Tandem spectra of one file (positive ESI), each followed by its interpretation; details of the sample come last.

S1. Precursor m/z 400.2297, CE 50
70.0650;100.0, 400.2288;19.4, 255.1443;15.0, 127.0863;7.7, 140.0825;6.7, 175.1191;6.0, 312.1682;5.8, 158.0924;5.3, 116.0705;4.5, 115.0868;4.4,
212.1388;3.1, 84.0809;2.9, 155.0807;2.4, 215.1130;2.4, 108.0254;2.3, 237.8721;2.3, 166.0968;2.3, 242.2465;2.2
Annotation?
C16H30N7O5+; most likely C16H29N7O5 as [M+H]+. No structure assigned. Likely class: Polypeptides. Eluted at 12.4 min.
Peak formulas, by exact mass: 400.2288 C16H30N7O5+ precursor | 255.1443 C11H19N4O3+ | 175.1191 C6H15N4O2+ | 158.0924 C6H12N3O2+ | 140.0825 C6H10N3O+ | 127.0863 C6H11N2O+ | 116.0705 C5H10NO2+ | 115.0868 C5H11N2O+ | 70.0650 C4H8N+

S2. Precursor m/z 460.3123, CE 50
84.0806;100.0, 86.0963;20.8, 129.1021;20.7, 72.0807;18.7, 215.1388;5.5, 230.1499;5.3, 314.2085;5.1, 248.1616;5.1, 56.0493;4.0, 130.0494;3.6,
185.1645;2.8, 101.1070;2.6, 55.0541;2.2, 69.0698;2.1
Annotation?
C21H42N5O6+; most likely C21H41N5O6 as [M+H]+. No structure assigned. Likely class: Polypeptides. Eluted at 12.4 min.
Peak formulas, by exact mass: 230.1499 C10H20N3O3+ | 215.1388 C10H19N2O3+ | 129.1021 C6H13N2O+ | 86.0963 C5H12N+ | 84.0806 C5H10N+ | 72.0807 C4H10N+

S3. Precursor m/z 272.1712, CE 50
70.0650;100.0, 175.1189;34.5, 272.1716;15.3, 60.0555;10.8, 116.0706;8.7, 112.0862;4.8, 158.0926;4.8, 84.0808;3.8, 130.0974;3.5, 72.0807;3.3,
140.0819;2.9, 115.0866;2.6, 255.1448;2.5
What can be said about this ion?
C11H22N5O3+; most likely C11H21N5O3 as [M+H]+. No structure assigned. Likely class: Carboxylic acids and derivatives. Eluted at 12.4 min.
Possible structures for C11H21N5O3 [M+H]+ (probability): NC(N)=NCCCC(N)C(=O)N1CCCC1C(=O)O 0.40 | Prolylarginine, N=C(N)NCCCC(NC(=O)C1CCCN1)C(=O)O 0.07 | not listed 0.53
Peak formulas, by exact mass: 272.1716 C11H22N5O3+ precursor | 175.1189 C6H15N4O2+ (C5H7NO lost) | 158.0926 C6H12N3O2+ | 116.0706 C5H10NO2+ | 112.0862 C5H10N3+ | 70.0650 C4H8N+

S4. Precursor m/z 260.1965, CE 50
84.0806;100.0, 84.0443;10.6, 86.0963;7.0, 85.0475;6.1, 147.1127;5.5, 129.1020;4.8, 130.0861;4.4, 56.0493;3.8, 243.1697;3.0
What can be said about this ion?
Putatively H-Lys-Leu-OH (C12H25N3O3, [M+H]+): CC(C)CC(NC(=O)C(N)CCCCN)C(=O)O Ambiguous: Lysyl-Isoleucine (CCC(C)C(NC(=O)C(N)CCCCN)C(=O)O) fits too. Compound class: Carboxylic acids and derivatives. Eluted at 12.4 min.
Peak formulas, by exact mass: 243.1697 C12H23N2O3+ (NH3 lost) | 147.1127 C6H15N2O2+ | 130.0861 C6H12NO2+ | 129.1020 C6H13N2O+ | 86.0963 C5H12N+ | 84.0806 C5H10N+ | 56.0493 C3H6N+

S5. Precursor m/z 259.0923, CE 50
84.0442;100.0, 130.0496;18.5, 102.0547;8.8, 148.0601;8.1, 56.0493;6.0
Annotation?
Composition C10H15N2O6+; not identified further. Likely class: Carboxylic acids and derivatives. Eluted at 12.4 min.
Peak formulas, by exact mass: 148.0601 C5H10NO4+ | 130.0496 C5H8NO3+ | 102.0547 C4H8NO2+ | 84.0442 C4H6NO+ | 56.0493 C3H6N+

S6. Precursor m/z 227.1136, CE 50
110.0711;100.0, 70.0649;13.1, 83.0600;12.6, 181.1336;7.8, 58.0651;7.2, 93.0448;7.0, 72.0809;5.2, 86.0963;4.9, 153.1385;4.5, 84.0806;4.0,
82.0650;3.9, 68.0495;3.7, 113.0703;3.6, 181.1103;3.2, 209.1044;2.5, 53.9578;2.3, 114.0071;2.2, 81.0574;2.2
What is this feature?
C9H15N4O3+; most likely C9H14N4O3 as [M+H]+. No structure assigned. Likely class: Carboxylic acids and derivatives. Eluted at 12.4 min.
Possible structures for C9H14N4O3 [M+H]+ (probability): CC(NC(=O)C(N)Cc1cnc[nH]1)C(=O)O 0.12 | Alanylhistidine, CC(N)C(=O)NC(Cc1cnc[nH]1)C(=O)O 0.03 | not listed 0.85
Peak formulas, by exact mass: 110.0711 C5H8N3+ | 93.0448 C5H5N2+ | 86.0963 C5H12N+ | 84.0806 C5H10N+ | 83.0600 C4H7N2+ | 72.0809 C4H10N+ | 70.0649 C4H8N+ | 58.0651 C3H8N+

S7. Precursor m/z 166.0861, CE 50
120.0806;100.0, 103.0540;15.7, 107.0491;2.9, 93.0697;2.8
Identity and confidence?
[M+H]+, C9H11NO2, NC(Cc1ccccc1)C(=O)O, Phenylalanine [level 2]. (Carboxylic acids and derivatives). Eluted at 12.4 min.
Peak formulas, by exact mass: 120.0806 C8H10N+ (CH2O2 lost) | 107.0491 C7H7O+ (C2H5NO lost) | 103.0540 C8H7+ (CH5NO2 lost) | 93.0697 C7H9+ (C2H3NO2 lost)

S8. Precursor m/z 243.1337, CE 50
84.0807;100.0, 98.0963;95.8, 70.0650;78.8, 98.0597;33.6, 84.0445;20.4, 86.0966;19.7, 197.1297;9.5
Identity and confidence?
Composition C11H19N2O4+; not identified further. Eluted at 12.4 min.
Peak formulas, by exact mass: 98.0963 C6H12N+ | 98.0597 C5H8NO+ | 86.0966 C5H12N+ | 84.0807 C5H10N+ | 84.0445 C4H6NO+ | 70.0650 C4H8N+

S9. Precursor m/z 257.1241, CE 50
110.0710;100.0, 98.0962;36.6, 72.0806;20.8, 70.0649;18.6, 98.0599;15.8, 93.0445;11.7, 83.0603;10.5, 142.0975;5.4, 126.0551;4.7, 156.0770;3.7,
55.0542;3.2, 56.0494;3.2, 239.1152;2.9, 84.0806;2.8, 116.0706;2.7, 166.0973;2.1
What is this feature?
C10H17N4O4+; most likely C10H16N4O4 as [M+H]+. No structure assigned. Likely class: Carboxylic acids and derivatives. Eluted at 12.4 min.
Possible structures for C10H16N4O4 [M+H]+ (probability): Histidylthreonine, CC(O)C(NC(=O)C(N)Cc1c[nH]cn1)C(=O)O 0.42 | Thr-His, CC(O)C(N)C(=O)NC(Cc1cnc[nH]1)C(=O)O 0.07 | not listed 0.51
Peak formulas, by exact mass: 142.0975 C6H12N3O+ | 126.0551 C6H8NO2+ | 110.0710 C5H8N3+ | 98.0962 C6H12N+ | 98.0599 C5H8NO+ | 93.0445 C5H5N2+ | 83.0603 C4H7N2+ | 72.0806 C4H10N+ | 70.0649 C4H8N+

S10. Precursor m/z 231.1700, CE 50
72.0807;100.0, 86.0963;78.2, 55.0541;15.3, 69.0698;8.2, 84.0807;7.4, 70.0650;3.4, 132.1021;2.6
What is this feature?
C11H23N2O3+; most likely C11H22N2O3 as [M+H]+. No structure assigned. Likely class: Carboxylic acids and derivatives. Eluted at 12.4 min.
Peak formulas, by exact mass: 86.0963 C5H12N+ | 84.0807 C5H10N+ | 72.0807 C4H10N+ | 69.0698 C5H9+ | 55.0541 C4H7+

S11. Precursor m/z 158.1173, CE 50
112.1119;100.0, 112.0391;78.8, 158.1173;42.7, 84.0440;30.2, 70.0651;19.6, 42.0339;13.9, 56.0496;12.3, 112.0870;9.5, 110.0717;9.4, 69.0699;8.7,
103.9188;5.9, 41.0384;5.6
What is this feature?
C8H16NO2+; most likely C8H15NO2 as [M+H]+. No structure assigned. Likely class: Carboxylic acids and derivatives. Eluted at 12.4 min.
Possible structures for C8H15NO2 [M+H]+ (probability): 2-(4-methylpiperidin-1-yl)acetic acid, CC1CCN(CC(=O)O)CC1 0.22 | 4-ethylpiperidine-2-carboxylic acid, CCC1CCNC(C(=O)O)C1 0.05 | 4,4-dimethylpiperidine-2-carboxylic acid, CC1(C)CCNC(C(=O)O)C1 0.05 | 1-propylpyrrolidine-2-carboxylic acid, CCCN1CCCC1C(=O)O 0.04 | 5,5-dimethylpiperidinium-2-carboxylate, CC1(C)CCC(C(=O)O)NC1 0.04 | not listed 0.60
Peak formulas, by exact mass: 158.1173 C8H16NO2+ precursor | 112.1119 C7H14N+ (CH2O2 lost) | 84.0440 C4H6NO+ (C4H10O lost) | 70.0651 C4H8N+ (C4H8O2 lost) | 69.0699 C5H9+ (C3H7NO2 lost) | 56.0496 C3H6N+ | 42.0339 C2H4N+ | 41.0384 C3H5+

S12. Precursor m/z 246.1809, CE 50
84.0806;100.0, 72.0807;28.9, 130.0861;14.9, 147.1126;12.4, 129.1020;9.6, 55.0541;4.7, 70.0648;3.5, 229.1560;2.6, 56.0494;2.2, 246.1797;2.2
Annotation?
C11H24N3O3+; most likely C11H23N3O3 as [M+H]+. No structure assigned. Likely class: Carboxylic acids and derivatives. Eluted at 12.4 min.
Possible structures for C11H23N3O3 [M+H]+ (probability): Valyllysine, CC(C)C(N)C(=O)NC(CCCCN)C(=O)O 0.30 | not listed 0.70
Peak formulas, by exact mass: 246.1797 C11H24N3O3+ precursor | 147.1126 C6H15N2O2+ (C5H9NO lost) | 130.0861 C6H12NO2+ | 129.1020 C6H13N2O+ | 84.0806 C5H10N+ | 72.0807 C4H10N+ | 55.0541 C4H7+

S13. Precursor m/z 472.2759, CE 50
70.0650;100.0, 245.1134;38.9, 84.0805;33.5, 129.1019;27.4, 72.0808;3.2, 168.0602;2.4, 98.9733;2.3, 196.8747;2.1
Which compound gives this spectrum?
Composition C21H38N5O7+; not identified further. Eluted at 12.4 min.
Peak formulas, by exact mass: 245.1134 C10H17N2O5+ | 129.1019 C6H13N2O+ | 84.0805 C5H10N+ | 70.0650 C4H8N+

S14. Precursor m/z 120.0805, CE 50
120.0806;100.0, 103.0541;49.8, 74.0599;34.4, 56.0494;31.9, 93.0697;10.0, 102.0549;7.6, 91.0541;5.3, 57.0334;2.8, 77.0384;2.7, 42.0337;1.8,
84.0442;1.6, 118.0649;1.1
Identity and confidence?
Composition C8H10N+; not identified further. Possibly formed in the source. Eluted at 12.4 min.
Peak formulas, by exact mass: 120.0806 C8H10N+ precursor | 103.0541 C8H7+ (NH3 lost) | 93.0697 C7H9+ (HCN lost) | 91.0541 C7H7+ (CH3N lost) | 77.0384 C6H5+ (C2H5N lost) | 56.0494 C3H6N+ (C5H4 lost)

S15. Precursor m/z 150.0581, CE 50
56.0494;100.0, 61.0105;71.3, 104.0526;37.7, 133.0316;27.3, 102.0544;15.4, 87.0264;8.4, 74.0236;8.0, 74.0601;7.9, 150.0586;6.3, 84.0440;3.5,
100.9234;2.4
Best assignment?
[M+H]+, C5H11NO2S, CSCCC(N)C(=O)O, Methionine [level 2]. (Organic acids and derivatives > Carboxylic acids and derivatives). Eluted at 12.4 min.
Peak formulas, by exact mass: 150.0586 C5H12NO2S+ precursor | 133.0316 C5H9O2S+ (NH3 lost) | 104.0526 C4H10NS+ (CH2O2 lost) | 102.0544 C4H8NO2+ (CH4S lost) | 87.0264 C4H7S+ (CH5NO2 lost) | 84.0440 C4H6NO+ (CH6OS lost) | 74.0601 C3H8NO+ (C2H4OS lost) | 74.0236 C2H4NO2+ (C3H8S lost) | 61.0105 C2H5S+ (C3H7NO2 lost) | 56.0494 C3H6N+ (C2H6O2S lost)

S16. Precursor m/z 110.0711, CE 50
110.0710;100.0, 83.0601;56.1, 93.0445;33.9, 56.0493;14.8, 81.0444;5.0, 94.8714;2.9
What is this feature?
Composition C5H8N3+; not identified further. Possibly formed in the source. Eluted at 12.4 min.
Peak formulas, by exact mass: 110.0710 C5H8N3+ precursor | 93.0445 C5H5N2+ (NH3 lost) | 83.0601 C4H7N2+ (HCN lost) | 81.0444 C4H5N2+ (CH3N lost) | 56.0493 C3H6N+ (C2H2N2 lost)

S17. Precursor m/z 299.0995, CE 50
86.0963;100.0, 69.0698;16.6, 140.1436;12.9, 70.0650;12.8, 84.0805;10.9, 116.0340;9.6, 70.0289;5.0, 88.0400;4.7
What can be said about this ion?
C9H20N2O7P+; most likely C9H19N2O7P as [M+H]+. No structure assigned. Likely class: Carboxylic acids and derivatives. Eluted at 12.4 min.
Possible structures for C9H19N2O7P [M+H]+ (probability): CCC(C)C(N)C(=O)NC(COP(=O)(O)O)C(=O)O (in silico) 0.19 | CC(C)CC(N)C(=O)NC(COP(=O)(O)O)C(=O)O (in silico) 0.04 | not listed 0.77
Peak formulas, by exact mass: 140.1436 C9H18N+ | 116.0340 C4H6NO3+ | 88.0400 C3H6NO2+ | 86.0963 C5H12N+ | 84.0805 C5H10N+ | 70.0650 C4H8N+ | 70.0289 C3H4NO+ | 69.0698 C5H9+

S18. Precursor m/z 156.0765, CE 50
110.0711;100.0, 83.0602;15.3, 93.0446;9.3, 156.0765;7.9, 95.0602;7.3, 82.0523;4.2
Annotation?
[M+H]+, C6H9N3O2, NC(Cc1cnc[nH]1)C(=O)O, histidine [level 2]. Compound class: Carboxylic acids and derivatives. Eluted at 12.4 min.
Peak formulas, by exact mass: 156.0765 C6H10N3O2+ precursor | 110.0711 C5H8N3+ histidine immonium | 95.0602 C5H7N2+ (CH3NO2 lost) | 93.0446 C5H5N2+ (CH5NO2 lost) | 83.0602 C4H7N2+ (C2H3NO2 lost)

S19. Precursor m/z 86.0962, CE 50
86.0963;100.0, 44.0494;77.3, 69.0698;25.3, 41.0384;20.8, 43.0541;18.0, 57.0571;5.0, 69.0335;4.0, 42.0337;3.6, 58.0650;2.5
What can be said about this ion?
Composition C5H12N+; not identified further. Possibly formed in the source. Eluted at 12.4 min.
Peak formulas, by exact mass: 86.0963 C5H12N+ precursor | 69.0698 C5H9+ (NH3 lost) | 44.0494 C2H6N+ (C3H6 lost) | 43.0541 C3H7+ (C2H5N lost) | 42.0337 C2H4N+ (C3H8 lost) | 41.0384 C3H5+ (C2H7N lost)

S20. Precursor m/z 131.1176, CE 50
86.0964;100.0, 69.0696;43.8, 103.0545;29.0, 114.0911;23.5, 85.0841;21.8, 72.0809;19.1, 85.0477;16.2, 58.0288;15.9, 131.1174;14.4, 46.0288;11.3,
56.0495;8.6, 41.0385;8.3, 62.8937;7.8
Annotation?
C6H15N2O+; most likely C6H14N2O as [M+H]+. No structure assigned. Likely class: Carboxylic acids and derivatives. Eluted at 12.4 min.
Possible structures for C6H14N2O [M+H]+ (probability): N-(5-aminopentyl)formamide, NCCCCCNC=O 0.45 | not listed 0.55
Peak formulas, by exact mass: 131.1174 C6H15N2O+ precursor | 114.0911 C6H12NO+ (NH3 lost) | 86.0964 C5H12N+ (CH3NO lost) | 72.0809 C4H10N+ (C2H5NO lost) | 69.0696 C5H9+ (CH6N2O lost) | 58.0288 C2H4NO+ (C4H11N lost) | 56.0495 C3H6N+ (C3H9NO lost) | 46.0288 CH4NO+ (C5H11N lost) | 41.0385 C3H5+ (C3H10N2O lost)

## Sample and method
Species: Escherichia coli
MS platform: Thermo Orbitrap Exploris 240
Run details: dose: 4x MIC; material: culture supernatant; time: 4 h; strain: clinical isolate
Data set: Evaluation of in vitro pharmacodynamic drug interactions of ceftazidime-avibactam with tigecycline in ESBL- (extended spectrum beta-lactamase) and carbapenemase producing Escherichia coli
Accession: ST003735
